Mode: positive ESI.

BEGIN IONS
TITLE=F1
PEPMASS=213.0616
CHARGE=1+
58.0290 14 C2H4NO+ loss of C5H5N3O3
85.0396 9 C3H5N2O+ loss of C4H4N2O3
113.0344 7 C4H5N2O2+ loss of C3H4N2O2
128.0454 8 C4H6N3O2+ loss of C3H3NO2
142.0611 28 C5H8N3O2+ loss of C2HNO2
152.0455 6 C6H6N3O2+ loss of CH3NO2
170.0559 100 C6H8N3O3+ loss of HNCO
177.1025 4
185.1032 17
195.1133 5
213.0592 9
END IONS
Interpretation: Likely formula C7H8N4O4 ([M+H]+, ion C7H9N4O4+). Elutes at 8.0 min.

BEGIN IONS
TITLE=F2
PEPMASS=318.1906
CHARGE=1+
57.0336 1 C3H5O+
60.0810 8 C3H10N+
69.0699 4 C5H9+
71.0491 3 C4H7O+
85.0283 7 C4H5O2+
93.0697 1 C7H9+
97.0647 6 C6H9O+
111.0803 1 C7H11O+
115.0753 18 C6H11O2+
139.0753 5 C8H11O2+ loss of C7H17NO4
142.0862 8 C7H12NO2+ loss of C8H16O4
144.1019 2 C7H14NO2+ loss of C8H14O4
145.0492 1 C6H9O4+ loss of C9H19NO2
153.0654 1
157.0859 13 C8H13O3+ loss of C7H15NO3
223.0955 1
229.1004 1
241.1067 6 C12H17O5+ loss of C3H11NO
259.1174 5 C12H19O6+ loss of C3H9N
318.1907 100 C15H28NO6+ (precursor)
END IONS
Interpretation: acylcarnitine; CAR 8:1;O2; C15H27NO6; [M+H]+. Only the carbons, unsaturation and extra oxygens of the chain are known. Elutes at 7.8 min.

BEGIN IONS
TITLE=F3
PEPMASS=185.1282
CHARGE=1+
98.0599 4
100.0756 7 C5H10NO+ loss of C4H7NO
125.1073 31 C7H13N2+ loss of C2H4O2
126.0912 100 C7H12NO+ loss of C2H5NO
143.1178 21 C7H15N2O+ loss of C2H2O
185.1283 39 C9H17N2O2+ (precursor)
END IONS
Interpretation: The ion is C9H17N2O2+. Elutes at 8.0 min.

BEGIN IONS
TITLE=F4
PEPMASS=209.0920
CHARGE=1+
70.0652 93 C4H8N+ loss of C6H5NO3
84.0443 25 C4H6NO+ loss of C6H7NO2
120.0807 5 C8H10N+ loss of C2H3NO3
129.0545 5 C6H9O3+ loss of C4H4N2
148.1121 3
181.0971 98 C9H13N2O2+ loss of CO
209.0921 100 C10H13N2O3+ (precursor)
END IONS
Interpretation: The ion is C10H13N2O3+. Elutes at 7.7 min.

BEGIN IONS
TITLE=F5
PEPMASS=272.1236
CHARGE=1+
70.0649 3
166.0974 3
183.0112 8
184.1080 100 C8H14N3O2+ loss of C3H4O3
226.1184 58 C10H16N3O3+ loss of CH2O2
230.1134 18 C9H16N3O4+ loss of C2H2O
254.1140 6 C11H16N3O4+ loss of H2O
272.1236 3 C11H18N3O5+ (precursor)
END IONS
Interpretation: Likely formula C11H17N3O5 ([M+H]+, ion C11H18N3O5+). Elutes at 7.9 min.

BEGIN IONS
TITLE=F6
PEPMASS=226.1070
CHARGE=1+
87.0440 19 C4H7O2+ loss of C7H9NO2
101.0592 2 C5H9O2+ loss of C6H7NO2
126.0547 4 C6H8NO2+ loss of C5H8O2
140.0705 33 C7H10NO2+ loss of C4H6O2
162.0901 1
166.0854 1
180.1130 2
190.0851 1
208.0962 4 C11H14NO3+ loss of H2O
226.1062 100 C11H16NO4+ (precursor)
END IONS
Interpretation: Likely formula C11H15NO4 ([M+H]+, ion C11H16NO4+). Elutes at 7.8 min.

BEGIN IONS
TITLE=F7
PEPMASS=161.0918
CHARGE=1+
55.0546 7 C4H7+ loss of C2H6N2O3
61.0108 3
72.0808 100 C4H10N+ loss of C2H3NO3
87.0264 3
101.0599 4
105.0700 4
115.0865 17 C5H11N2O+ loss of CH2O2
118.0862 30 C5H12NO2+ loss of HNCO
119.0856 5
133.0646 7
143.0163 36
161.0957 18
END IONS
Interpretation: Likely formula C6H12N2O3 ([M+H]+, ion C6H13N2O3+). Elutes at 8.0 min.
Structure candidates for C6H12N2O3 [M+H]+, most likely first: N-carbamoyl-valine, CC(C)C(NC(N)=O)C(=O)O: 47%; other: 53%

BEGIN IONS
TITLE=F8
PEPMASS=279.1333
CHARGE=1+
70.0651 8 C4H8N+ pyrrolinium (proline/pyrrolidine immonium)
114.0550 3 C5H8NO2+ loss of C9H11NO2
116.0705 100 C5H10NO2+ loss of C9H9NO2
120.0808 11 C8H10N+ phenylalanine immonium
132.0655 13 C5H10NO3+ loss of C9H9NO
136.0757 88 C8H10NO+ tyrosine immonium
147.0437 4 C9H7O2+ loss of C5H12N2O2
262.1068 5 C14H16NO4+ loss of NH3
279.1337 27 C14H19N2O4+ (precursor)
END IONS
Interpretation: tyrosyl-proline, C14H18N2O4, [M+H]+, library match (level 2). SMILES NC(Cc1ccc(O)cc1)C(=O)N1CCCC1C(=O)O. Elutes at 7.7 min.

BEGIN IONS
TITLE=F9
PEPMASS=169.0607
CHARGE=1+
70.0652 4 C4H8N+ loss of C3HNO3
94.0287 100 C5H4NO+ loss of C2H5NO2
100.0756 3
125.0709 16 C6H9N2O+ loss of CO2
151.0866 5
169.0611 6 C7H9N2O3+ (precursor)
END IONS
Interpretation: Likely formula C7H8N2O3 ([M+H]+, ion C7H9N2O3+). Elutes at 7.9 min.
Structure candidates for C7H8N2O3 [M+H]+, most likely first: 2-(1H-pyrrole-2-carbonylamino)acetic acid, O=C(O)CNC(=O)c1ccc[nH]1: 20%; other: 80%

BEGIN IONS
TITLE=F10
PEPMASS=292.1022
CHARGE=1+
60.0446 29 C2H6NO+
77.0055 18
94.0322 34
103.0389 25 C4H7O3+ loss of C7H11NO5
121.0284 67 C7H5O2+ loss of C4H13NO6
123.0437 14 C7H7O2+ loss of C4H11NO6
126.0546 13 C6H8NO2+ loss of C5H10O6
150.0546 13 C8H8NO2+ loss of C3H10O6
151.0391 22 C8H7O3+ loss of C3H11NO5
166.0499 19 C8H8NO3+ loss of C3H10O5
167.0339 85 C8H7O4+ loss of C3H11NO4
172.0601 22 C7H10NO4+ loss of C4H8O4
179.0340 30 C9H7O4+ loss of C2H11NO4
196.0601 29 C9H10NO4+ loss of C2H8O4
197.0446 59 C9H9O5+ loss of C2H9NO3
214.0709 31 C9H12NO5+ loss of C2H6O3
215.0548 20 C9H11O6+ loss of C2H7NO2
221.0923 17
232.0813 36 C9H14NO6+ loss of C2H4O2
256.0784 14
274.0920 100 C11H16NO7+ loss of H2O
292.1018 59 C11H18NO8+ (precursor)
END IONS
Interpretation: The ion is C11H18NO8+. Elutes at 8.0 min.

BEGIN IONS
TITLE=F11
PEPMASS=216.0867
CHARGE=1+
55.0181 30 C3H3O+ loss of C6H11NO4
72.0444 6 C3H6NO+ loss of C6H8O4
72.0807 4
73.0284 3
98.0235 5 C4H4NO2+ loss of C5H10O3
116.0341 7 C4H6NO3+ loss of C5H8O2
128.0706 10 C6H10NO2+ loss of C3H4O3
144.0655 6 C6H10NO3+ loss of C3H4O2
152.0705 3
156.0654 6 C7H10NO3+ loss of C2H4O2
170.0811 46 C8H12NO3+ loss of CH2O2
198.0760 100 C9H12NO4+ loss of H2O
216.0863 5 C9H14NO5+ (precursor)
END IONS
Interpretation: The ion is C9H14NO5+. Elutes at 7.8 min.

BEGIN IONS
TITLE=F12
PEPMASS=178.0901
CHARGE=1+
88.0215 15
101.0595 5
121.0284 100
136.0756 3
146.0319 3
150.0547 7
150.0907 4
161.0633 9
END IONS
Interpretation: Unassigned. Elutes at 8.0 min.

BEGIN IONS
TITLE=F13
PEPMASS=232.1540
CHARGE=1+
60.0810 15 C3H10N+ loss of C8H12O4
85.0284 100 C4H5O2+ loss of C7H17NO2
152.0706 5
173.0808 37 C8H13O4+ loss of C3H9N
232.1541 90 C11H22NO4+ (precursor)
END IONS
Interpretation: [M]+ of CAR 4:0, C11H22NO4; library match, given at the level the spectrum supports. Branching and the place of the chain on the backbone are not determined. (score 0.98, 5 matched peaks). Elutes at 8.1 min.

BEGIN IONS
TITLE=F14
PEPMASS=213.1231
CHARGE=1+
61.0285 1
72.0808 2 C4H10N+ loss of C6H7NO3
123.0916 4 C7H11N2+ loss of C3H6O3
135.0916 17 C8H11N2+ loss of C2H6O3
147.0914 2 C9H11N2+ loss of CH6O3
149.1073 6 C9H13N2+ loss of CH2O2 + H2O
151.0865 2 C8H11N2O+ loss of C2H6O2
159.0914 1
165.1020 2 C9H13N2O+ loss of CH4O2
170.0799 2
177.1021 32 C10H13N2O+ loss of 2 H2O
185.1032 10
195.1127 27 C10H15N2O2+ loss of H2O
213.1231 100 C10H17N2O3+ (precursor)
END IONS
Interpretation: Likely formula C10H16N2O3 ([M+H]+, ion C10H17N2O3+). Elutes at 7.9 min.
Structure candidates for C10H16N2O3 [M+H]+, most likely first: Cc1cnc(C)c(CC(O)C(O)CO)n1 (in silico): 8%; 4-(5,6-dimethylpyrazin-2-yl)butane-1,2,3-triol, Cc1ncc(CC(O)C(O)CO)nc1C: 7%; Cc1cnc(CC(O)C(O)CO)c(C)n1 (in silico): 4%; other: 81%

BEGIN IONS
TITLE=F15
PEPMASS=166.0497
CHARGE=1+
68.0496 5 C4H6N+ loss of C4H2O3
79.0178 4
81.0334 4 C5H5O+ loss of C3H3NO2
96.0443 100 C5H6NO+ loss of C3H2O2
97.0283 17 C5H5O2+ loss of C3H3NO
120.0807 7
124.0393 15 C6H6NO2+ loss of C2H2O
125.0231 3
138.0550 5 C7H8NO2+ loss of CO
166.0493 4 C8H8NO3+ (precursor)
END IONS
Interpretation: The ion is C8H8NO3+. Elutes at 7.9 min.

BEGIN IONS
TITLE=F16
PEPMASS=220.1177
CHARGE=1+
69.0699 3 C5H9+ loss of C4H9NO5
72.0444 6 C3H6NO+ loss of C6H12O4
85.0648 5 C5H9O+ loss of C4H9NO4
90.0549 100 C3H8NO2+ loss of C6H10O3
98.0236 4 C4H4NO2+ loss of C5H14O3
103.0753 7 C5H11O2+ loss of C4H7NO3
116.0342 17 C4H6NO3+ loss of C5H12O2
124.0756 6 C7H10NO+ loss of C2H8O4
142.0864 5 C7H12NO2+ loss of C2H6O3
174.1124 4 C8H16NO3+ loss of CH2O2
184.0968 29 C9H14NO3+ loss of 2 H2O
202.1073 45 C9H16NO4+ loss of H2O
220.1177 58 C9H18NO5+ (precursor)
END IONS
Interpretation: C9H17NO5, seen as [M+H]+. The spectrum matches pantothenic acid, CC(C)(CO)C(O)C(=O)NCCC(=O)O (MSI level 2). Elutes at 7.8 min.

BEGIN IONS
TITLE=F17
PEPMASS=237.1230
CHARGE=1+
84.0807 7 C5H10N+ loss of C7H7NO3
94.0650 6 C6H8N+ loss of C6H9NO3
134.0963 3
148.1119 69 C10H14N+ loss of C2H3NO3
158.0963 11 C11H12N+ loss of CH5NO3
163.1229 3
175.1228 100 C11H15N2+ loss of CH2O3
176.1068 8 C11H14NO+ loss of CH3NO2
219.1125 6 C12H15N2O2+ loss of H2O
237.1230 7 C12H17N2O3+ (precursor)
END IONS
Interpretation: The ion is C12H17N2O3+. Elutes at 7.9 min.
Structure candidates for C12H18N2O4 [M+H-H2O]+, most likely first: pyrraline, NC(CCCCn1c(C=O)ccc1CO)C(=O)O: 25%; other: 75%

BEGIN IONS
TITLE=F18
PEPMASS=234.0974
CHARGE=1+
55.0181 8 C3H3O+ loss of C6H13NO5
81.0699 5 C6H9+ loss of C3H7NO6
126.0220 14
152.0707 8 C8H10NO2+ loss of CH6O4
170.0811 17 C8H12NO3+ loss of CH2O2 + H2O
198.0760 100 C9H12NO4+ loss of 2 H2O
216.0681 3
216.0866 25 C9H14NO5+ loss of H2O
234.0944 8 C9H16NO6+ (precursor)
END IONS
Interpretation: Likely formula C9H15NO6 ([M+H]+, ion C9H16NO6+). Elutes at 7.8 min.
Structure candidates for C9H15NO6 [M+H]+, most likely first: CC(C)(C(=O)O)C(O)C(=O)NCCC(=O)O: 50%; other: 50%

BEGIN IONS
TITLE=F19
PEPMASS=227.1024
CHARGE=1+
70.0652 25 C4H8N+ pyrrolinium (proline/pyrrolidine immonium)
84.0443 40 C4H6NO+ loss of C6H9NO3
116.0705 100 C5H10NO2+ loss of C5H5NO2
181.0970 21 C9H13N2O2+ loss of CH2O2
209.0919 20 C10H13N2O3+ loss of H2O
227.1024 48 C10H15N2O4+ (precursor)
END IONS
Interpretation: Level 2: PyroGlu-Pro | C10H14N2O4 | [M+H]+ | O=C1CCC(C(=O)N2CCCC2C(=O)O)N1. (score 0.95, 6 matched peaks). Elutes at 7.7 min.

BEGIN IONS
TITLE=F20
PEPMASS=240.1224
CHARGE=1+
59.0494 3
119.0492 8 C8H7O+ loss of C4H11NO3
123.0439 39 C7H7O2+ loss of C5H11NO2
147.0440 9 C9H7O2+ loss of C3H11NO2
159.0805 14 C11H11O+ loss of CH7NO3
163.0754 6 C10H11O2+ loss of C2H7NO2
165.0545 48 C9H9O3+ loss of C3H9NO
176.1065 8 C11H14NO+ loss of CH2O2 + H2O
177.0909 16 C11H13O2+ loss of CH5NO2
181.0856 3
187.0751 3
194.1176 60 C11H16NO2+ loss of CH2O2
205.0859 21 C12H13O3+ loss of H2O + NH3
222.1119 5 C12H16NO3+ loss of H2O
223.0963 100 C12H15O4+ loss of NH3
240.1231 22 C12H18NO4+ (precursor)
END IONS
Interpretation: The ion is C12H18NO4+. Elutes at 7.9 min.

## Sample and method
Sample origin: Homo sapiens
Material: urine
Treatment: nonsmokers
Method: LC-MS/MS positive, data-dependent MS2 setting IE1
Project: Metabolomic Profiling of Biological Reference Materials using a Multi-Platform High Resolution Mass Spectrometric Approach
Tags: Metabolomics, Biofluid
MassIVE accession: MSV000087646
